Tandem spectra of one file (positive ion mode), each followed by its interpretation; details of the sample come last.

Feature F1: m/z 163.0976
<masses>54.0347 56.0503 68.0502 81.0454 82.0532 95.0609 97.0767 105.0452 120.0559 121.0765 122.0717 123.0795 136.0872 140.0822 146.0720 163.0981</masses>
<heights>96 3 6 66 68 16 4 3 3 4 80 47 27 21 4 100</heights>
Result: Ion formula C8H11N4+; adduct and structure open. Retention time: 5.1 min.
Assigned peaks: 54.0347 = C3H4N+; 68.0502 = C4H6N+ (C4H5N3 lost); 81.0454 = C4H5N2+ (C4H6N2 lost); 95.0609 = C5H7N2+ (C3H4N2 lost); 97.0767 = C5H9N2+ (C3H2N2 lost); 121.0765 = C7H9N2+ (CH2N2 lost); 122.0717 = C6H8N3+ (C2H3N lost); 123.0795 = C6H9N3+•; 136.0872 = C7H10N3+ (HCN lost); 146.0720 = C8H8N3+ (NH3 lost); 163.0981 = precursor

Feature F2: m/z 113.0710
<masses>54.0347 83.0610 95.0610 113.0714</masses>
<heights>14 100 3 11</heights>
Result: Ion formula C5H9N2O+; adduct and structure open. Retention time: 5.2 min.
Assigned peaks: 54.0347 = C3H4N+ (C2H5NO lost); 83.0610 = C4H7N2+ (CH2O lost); 113.0714 = precursor

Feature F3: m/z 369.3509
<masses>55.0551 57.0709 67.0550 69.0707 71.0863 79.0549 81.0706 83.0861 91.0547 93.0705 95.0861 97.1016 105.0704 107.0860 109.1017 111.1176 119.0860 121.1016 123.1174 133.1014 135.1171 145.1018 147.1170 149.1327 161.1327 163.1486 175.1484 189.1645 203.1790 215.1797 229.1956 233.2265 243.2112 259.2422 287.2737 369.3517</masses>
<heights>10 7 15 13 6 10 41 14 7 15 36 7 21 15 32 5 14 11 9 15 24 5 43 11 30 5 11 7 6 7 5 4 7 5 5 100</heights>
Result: Ion formula C27H45+; adduct and structure open. Class: Steroids and steroid derivatives. Retention time: 5.2 min.
Assigned peaks: 55.0551 = C4H7+; 57.0709 = C4H9+; 67.0550 = C5H7+; 69.0707 = C5H9+; 71.0863 = C5H11+; 79.0549 = C6H7+; 81.0706 = C6H9+; 83.0861 = C6H11+; 91.0547 = C7H7+; 93.0705 = C7H9+; 95.0861 = C7H11+; 97.1016 = C7H13+; 105.0704 = C8H9+; 107.0860 = C8H11+; 109.1017 = C8H13+; 111.1176 = C8H15+; 119.0860 = C9H11+; 121.1016 = C9H13+; 123.1174 = C9H15+; 133.1014 = C10H13+; 135.1171 = C10H15+; 145.1018 = C11H13+; 147.1170 = C11H15+; 149.1327 = C11H17+; 161.1327 = C12H17+; 163.1486 = C12H19+; 175.1484 = C13H19+; 189.1645 = C14H21+; 215.1797 = C16H23+; 229.1956 = C17H25+; 243.2112 = C18H27+; 259.2422 = C19H31+; 287.2737 = C21H35+ (C6H10 lost); 369.3517 = precursor

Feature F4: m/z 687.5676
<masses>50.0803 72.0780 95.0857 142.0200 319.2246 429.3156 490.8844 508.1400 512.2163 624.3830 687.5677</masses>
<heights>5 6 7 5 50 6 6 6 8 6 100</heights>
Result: No annotation. Retention time: 5.2 min.

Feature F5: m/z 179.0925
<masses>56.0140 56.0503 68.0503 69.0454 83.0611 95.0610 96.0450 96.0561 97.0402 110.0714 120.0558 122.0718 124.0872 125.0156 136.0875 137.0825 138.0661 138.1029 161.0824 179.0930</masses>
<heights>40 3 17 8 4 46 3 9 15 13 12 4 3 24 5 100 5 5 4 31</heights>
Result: Ion formula C8H11N4O+; adduct and structure open. Class: Azoles. Retention time: 5.2 min.
Assigned peaks: 56.0140 = C2H2NO+; 68.0503 = C4H6N+; 69.0454 = C3H5N2+; 95.0610 = C5H7N2+ (C3H4N2O lost); 96.0561 = C4H6N3+ (C4H5NO lost); 97.0402 = C4H5N2O+ (C4H6N2 lost); 110.0714 = C5H8N3+ (C3H3NO lost); 120.0558 = C6H6N3+ (C2H5NO lost); 136.0875 = C7H10N3+ (HNCO lost); 137.0825 = C6H9N4+ (C2H2O lost); 138.0661 = C6H8N3O+ (C2H3N lost); 161.0824 = C8H9N4+ (H2O lost); 179.0930 = precursor

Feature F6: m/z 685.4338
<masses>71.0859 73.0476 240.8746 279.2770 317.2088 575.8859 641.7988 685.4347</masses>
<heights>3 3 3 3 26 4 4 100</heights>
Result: Unassigned. Retention time: 5.2 min.

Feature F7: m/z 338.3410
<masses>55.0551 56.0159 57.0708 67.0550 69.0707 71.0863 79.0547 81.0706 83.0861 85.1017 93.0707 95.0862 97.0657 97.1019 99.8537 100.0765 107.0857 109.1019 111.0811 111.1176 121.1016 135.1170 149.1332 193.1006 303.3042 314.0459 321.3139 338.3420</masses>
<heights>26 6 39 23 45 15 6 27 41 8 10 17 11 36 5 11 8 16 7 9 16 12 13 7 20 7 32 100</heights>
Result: Lipid FA 22:1 amide (C22H43NO, [M+H]+), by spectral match. Belongs to fatty acid amide. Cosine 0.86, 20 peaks. Retention time: 5.1 min.
Assigned peaks: 55.0551 = C4H7+; 57.0708 = C4H9+; 67.0550 = C5H7+; 69.0707 = C5H9+; 71.0863 = C5H11+; 81.0706 = C6H9+; 83.0861 = C6H11+; 93.0707 = C7H9+; 95.0862 = C7H11+; 97.1019 = C7H13+; 100.0765 = C5H10NO+; 107.0857 = C8H11+; 109.1019 = C8H13+; 111.0811 = C7H11O+; 111.1176 = C8H15+; 121.1016 = C9H13+; 135.1170 = C10H15+; 149.1332 = C11H17+; 338.3420 = precursor

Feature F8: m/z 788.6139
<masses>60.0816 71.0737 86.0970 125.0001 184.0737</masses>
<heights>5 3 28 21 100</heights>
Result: Level 3: PC 36:1 | C44H86NO8P | [M+H]+. Retention time: 5.2 min.
Assigned peaks: 60.0816 = C3H10N+; 86.0970 = C5H12N+; 125.0001 = C2H6O4P+; 184.0737 = C5H15NO4P+

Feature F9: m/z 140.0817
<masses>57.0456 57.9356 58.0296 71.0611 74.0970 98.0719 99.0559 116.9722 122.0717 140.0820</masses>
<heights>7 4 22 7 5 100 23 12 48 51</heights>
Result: Ion formula C6H10N3O+; adduct and structure open. Retention time: 5.2 min.
Assigned peaks: 57.0456 = C2H5N2+ (C4H5NO lost); 58.0296 = C2H4NO+ (C4H6N2 lost); 71.0611 = C3H7N2+ (C3H3NO lost); 98.0719 = C4H8N3+ (C2H2O lost); 99.0559 = C4H7N2O+ (C2H3N lost); 122.0717 = C6H8N3+ (H2O lost); 140.0820 = precursor

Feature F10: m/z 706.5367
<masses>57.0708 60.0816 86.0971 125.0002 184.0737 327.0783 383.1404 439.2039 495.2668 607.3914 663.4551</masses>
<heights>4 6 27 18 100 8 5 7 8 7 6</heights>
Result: Level 3: PC 30:0 | C38H76NO8P | [M+H]+. Sum composition; the individual chains are not resolved. Retention time: 5.2 min.
Assigned peaks: 57.0708 = C4H9+; 60.0816 = C3H10N+; 86.0971 = C5H12N+; 125.0002 = C2H6O4P+; 184.0737 = C5H15NO4P+

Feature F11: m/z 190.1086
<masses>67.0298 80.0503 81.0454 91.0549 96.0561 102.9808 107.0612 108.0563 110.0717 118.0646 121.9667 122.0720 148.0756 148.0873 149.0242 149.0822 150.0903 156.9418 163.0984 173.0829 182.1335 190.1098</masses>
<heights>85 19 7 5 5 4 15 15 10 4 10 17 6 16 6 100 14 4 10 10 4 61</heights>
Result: Ion formula C9H12N5+; adduct and structure open. Retention time: 5.2 min.
Assigned peaks: 67.0298 = C3H3N2+; 80.0503 = C5H6N+; 81.0454 = C4H5N2+; 96.0561 = C4H6N3+ (C5H6N2 lost); 107.0612 = C6H7N2+ (C3H5N3 lost); 108.0563 = C5H6N3+ (C4H6N2 lost); 110.0717 = C5H8N3+ (C4H4N2 lost); 122.0720 = C6H8N3+ (C3H4N2 lost); 148.0873 = C8H10N3+ (CH2N2 lost); 149.0822 = C7H9N4+ (C2H3N lost); 150.0903 = C7H10N4+•; 163.0984 = C8H11N4+ (HCN lost); 173.0829 = C9H9N4+ (NH3 lost); 190.1098 = precursor

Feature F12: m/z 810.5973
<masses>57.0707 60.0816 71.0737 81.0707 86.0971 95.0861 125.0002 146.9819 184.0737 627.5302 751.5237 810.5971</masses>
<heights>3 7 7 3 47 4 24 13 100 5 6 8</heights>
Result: Ion C46H85NO8P+, likely [M+H]+ of C46H84NO8P; structure open. Class: Glycerophospholipids. Retention time: 5.3 min.
Assigned peaks: 60.0816 = C3H10N+; 86.0971 = C5H12N+; 125.0002 = C2H6O4P+; 184.0737 = C5H15NO4P+; 810.5971 = precursor

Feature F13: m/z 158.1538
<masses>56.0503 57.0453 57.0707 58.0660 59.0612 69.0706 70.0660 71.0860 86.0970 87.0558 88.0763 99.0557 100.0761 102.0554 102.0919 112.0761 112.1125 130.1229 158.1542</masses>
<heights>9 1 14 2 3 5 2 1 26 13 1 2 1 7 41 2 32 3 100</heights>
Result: Ion C9H20NO+, likely [M+H]+ of C9H19NO; structure open. Retention time: 5.2 min.
Assigned peaks: 56.0503 = C3H6N+; 57.0707 = C4H9+; 58.0660 = C3H8N+; 69.0706 = C5H9+ (C4H11NO lost); 70.0660 = C4H8N+ (C5H12O lost); 86.0970 = C5H12N+ (C4H8O lost); 102.0919 = C5H12NO+ (C4H8 lost); 112.1125 = C7H14N+ (C2H6O lost); 130.1229 = C7H16NO+ (C2H4 lost); 158.1542 = precursor

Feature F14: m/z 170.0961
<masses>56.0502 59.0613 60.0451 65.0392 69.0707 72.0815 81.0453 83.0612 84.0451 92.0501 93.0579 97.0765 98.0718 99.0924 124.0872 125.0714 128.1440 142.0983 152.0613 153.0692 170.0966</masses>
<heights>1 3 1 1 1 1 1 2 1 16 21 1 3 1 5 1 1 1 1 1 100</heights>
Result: Ion formula C12H12N+; adduct and structure open. Class: Benzene and substituted derivatives. Retention time: 5.2 min.
Assigned peaks: 56.0502 = C3H6N+; 65.0392 = C5H5+; 92.0501 = C6H6N+ (C6H6 lost); 93.0579 = C6H7N+•; 170.0966 = precursor

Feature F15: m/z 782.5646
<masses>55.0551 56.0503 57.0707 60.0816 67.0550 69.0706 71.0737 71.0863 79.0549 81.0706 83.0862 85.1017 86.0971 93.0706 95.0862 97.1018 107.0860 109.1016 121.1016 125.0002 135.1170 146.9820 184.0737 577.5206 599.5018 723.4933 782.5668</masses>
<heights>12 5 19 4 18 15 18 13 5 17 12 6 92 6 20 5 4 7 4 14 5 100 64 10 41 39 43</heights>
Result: Tentative composition C42H82NNaO8P+. Class: Glycerophospholipids. Retention time: 5.2 min.
Assigned peaks: 55.0551 = C4H7+; 56.0503 = C3H6N+; 57.0707 = C4H9+; 60.0816 = C3H10N+; 67.0550 = C5H7+; 69.0706 = C5H9+; 71.0863 = C5H11+; 79.0549 = C6H7+; 81.0706 = C6H9+; 83.0862 = C6H11+; 85.1017 = C6H13+; 86.0971 = C5H12N+; 93.0706 = C7H9+; 95.0862 = C7H11+; 97.1018 = C7H13+; 109.1016 = C8H13+; 121.1016 = C9H13+; 135.1170 = C10H15+; 146.9820 = C2H5NaO4P+; 599.5018 = C37H68NaO4+; 782.5668 = precursor

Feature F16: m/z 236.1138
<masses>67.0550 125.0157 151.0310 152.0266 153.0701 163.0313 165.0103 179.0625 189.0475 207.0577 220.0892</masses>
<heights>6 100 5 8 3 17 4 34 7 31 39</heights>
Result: No confident match or formula. Retention time: 5.2 min.

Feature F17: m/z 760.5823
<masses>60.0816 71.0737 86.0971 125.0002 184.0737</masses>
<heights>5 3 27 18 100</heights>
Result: PC 34:1, C42H82NO8P, [M+H]+; phosphatidylcholine by its class-specific fragments. Retention time: 5.1 min.
Assigned peaks: 60.0816 = C3H10N+; 86.0971 = C5H12N+; 125.0002 = C2H6O4P+; 184.0737 = C5H15NO4P+

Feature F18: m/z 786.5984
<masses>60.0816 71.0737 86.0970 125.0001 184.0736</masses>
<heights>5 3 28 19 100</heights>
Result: [M+H]+ of PC 36:2, C44H84NO8P (rule-based lipid annotation). Retention time: 5.2 min.
Assigned peaks: 60.0816 = C3H10N+; 86.0970 = C5H12N+; 125.0001 = C2H6O4P+; 184.0736 = C5H15NO4P+

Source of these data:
Organism or sample type: Mus musculus
Instrument: Q Exactive Plus
This injection: extract: methanol-water then dichloromethane-methanol; latitude and longitude as deposited: 35.19 N, 97.44 W; material: lung tissue; method: C8 reverse phase, positive polarity, ddMS2, Q Exactive Plus; health: influenza; treatment: influenza A virus infection
Study: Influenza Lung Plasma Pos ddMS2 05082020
